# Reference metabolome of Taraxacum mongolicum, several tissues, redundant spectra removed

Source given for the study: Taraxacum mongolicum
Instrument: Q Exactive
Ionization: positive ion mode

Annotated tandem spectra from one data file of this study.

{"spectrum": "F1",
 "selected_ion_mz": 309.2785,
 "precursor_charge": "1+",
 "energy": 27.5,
 "msms": [[81.071, 100, "C6H9+"], [95.086, 73, "C7H11+"], [109.102, 55, "C8H13+"], [69.071, 45, "C5H9+"], [123.117, 34, "C9H15+ (C11H22O2 lost)"], [107.086, 33, "C8H11+"], [309.279, 33, "C20H37O2+ (precursor)"], [67.055, 31, "C5H7+"], [93.070, 27, "C7H9+"], [149.133, 24, "C11H17+ (C9H20O2 lost)"], [79.055, 22, "C6H7+"], [55.055, 21, "C4H7+"], [121.101, 21, "C9H13+ (C11H24O2 lost)"], [83.086, 18, "C6H11+"], [135.117, 18, "C10H15+ (C10H22O2 lost)"], [111.081, 18, "C7H11O+ (C13H26O lost)"], [85.065, 16, "C5H9O+"], [291.268, 15, "C20H35O+ (H2O lost)"], [137.133, 12, "C10H17+ (C10H20O2 lost)"], [91.055, 12, "C7H7+"], [119.086, 11, "C9H11+ (C11H26O2 lost)"], [105.070, 11, "C8H9+"], [97.102, 10, "C7H13+"], [163.148, 10, "C12H19+ (C8H18O2 lost)"], [153.127, 9, "C10H17O+ (C10H20O lost)"], [99.081, 8, "C6H11O+"], [125.096, 8, "C8H13O+ (C12H24O lost)"], [57.071, 7, "C4H9+"], [273.257, 7, "C20H33+ (2 H2O lost)"], [247.242, 7, "C18H31+ (C2H6O2 lost)"], [133.101, 7, "C10H13+ (C10H24O2 lost)"], [97.065, 6, "C6H9O+"], [147.116, 6], [151.148, 6, "C11H19+ (C9H18O2 lost)"], [177.164, 6, "C13H21+ (C7H16O2 lost)"], [161.133, 6, "C12H17+ (C8H20O2 lost)"]]}
ID: Composition C20H37O2+; not identified further. Likely class: Fatty Acyls.

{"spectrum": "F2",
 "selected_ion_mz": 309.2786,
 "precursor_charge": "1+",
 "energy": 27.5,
 "msms": [[81.071, 100, "C6H9+"], [309.279, 77, "C20H37O2+ (precursor)"], [95.086, 75, "C7H11+"], [69.071, 68, "C5H9+"], [109.102, 38, "C8H13+"], [57.071, 35, "C4H9+"], [67.055, 35, "C5H7+"], [55.055, 31, "C4H7+"], [93.071, 29, "C7H9+"], [83.086, 27, "C6H11+"], [79.055, 23, "C6H7+"], [71.086, 20, "C5H11+"], [97.102, 20, "C7H13+"], [123.117, 20, "C9H15+ (C11H22O2 lost)"], [83.050, 20, "C5H7O+"], [107.086, 20, "C8H11+"], [121.101, 19, "C9H13+ (C11H24O2 lost)"], [91.055, 18, "C7H7+"], [95.050, 17, "C6H7O+"], [291.269, 17, "C20H35O+ (H2O lost)"], [97.065, 16, "C6H9O+"], [105.070, 16, "C8H9+"], [111.117, 16, "C8H15+ (C12H22O2 lost)"], [119.086, 14, "C9H11+ (C11H26O2 lost)"], [137.133, 14, "C10H17+ (C10H20O2 lost)"], [109.065, 14, "C7H9O+"], [147.117, 12, "C11H15+ (C9H22O2 lost)"], [279.269, 10, "C19H35O+ (CH2O lost)"], [133.101, 9, "C10H13+ (C10H24O2 lost)"], [85.102, 8, "C6H13+"], [161.133, 8, "C12H17+ (C8H20O2 lost)"], [81.034, 8, "C5H5O+"], [135.117, 8, "C10H15+ (C10H22O2 lost)"], [113.060, 8, "C6H9O2+ (C14H28 lost)"], [123.081, 8, "C8H11O+ (C12H26O lost)"], [71.050, 7, "C4H7O+"]]}
ID: Composition C20H37O2+; not identified further. Likely class: Fatty Acyls.

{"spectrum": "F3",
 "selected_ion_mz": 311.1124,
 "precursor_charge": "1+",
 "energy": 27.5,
 "msms": [[189.091, 100, "C12H13O2+ (C3H6O5 lost)"], [311.113, 84, "C15H19O7+ (precursor)"], [159.080, 81, "C11H11O+ (C4H8O6 lost)"], [229.086, 71, "C14H13O3+ (CH6O4 lost)"], [143.086, 66, "C11H11+ (C4H8O7 lost)"], [105.070, 64, "C8H9+"], [265.107, 63, "C14H17O5+ (CH2O2 lost)"], [145.065, 61, "C10H9O+ (C5H10O6 lost)"], [247.097, 60, "C14H15O4+ (CH2O2 + H2O lost)"], [91.055, 59, "C7H7+"], [135.081, 56, "C9H11O+ (C6H8O6 lost)"], [155.086, 56, "C12H11+ (C3H8O7 lost)"], [183.081, 55, "C13H11O+ (C2H8O6 lost)"], [107.086, 54, "C8H11+"], [201.091, 54, "C13H13O2+ (C2H6O5 lost)"], [181.086, 53, "C10H13O3+ (C5H6O4 lost)"], [131.086, 52, "C10H11+ (C5H8O7 lost)"], [84.045, 49], [136.076, 48], [56.966, 48], [117.070, 48, "C9H9+ (C6H10O7 lost)"], [187.076, 44, "C12H11O2+ (C3H8O5 lost)"], [128.062, 42, "C10H8+•"], [163.076, 41, "C10H11O2+ (C5H8O5 lost)"], [173.096, 41, "C12H13O+ (C3H6O6 lost)"], [119.050, 40, "C8H7O+ (C7H12O6 lost)"], [182.081, 38], [69.071, 37, "C5H9+"], [211.075, 36, "C14H11O2+ (CH8O5 lost)"], [257.034, 36], [79.055, 33, "C6H7+"], [175.075, 30, "C11H11O2+ (C4H8O5 lost)"], [119.086, 30, "C9H11+ (C6H8O7 lost)"], [299.044, 28], [224.000, 28], [275.092, 28, "C15H15O5+ (2 H2O lost)"]]}
ID: Likely formula C15H18O7 ([M+H]+, ion C15H19O7+).
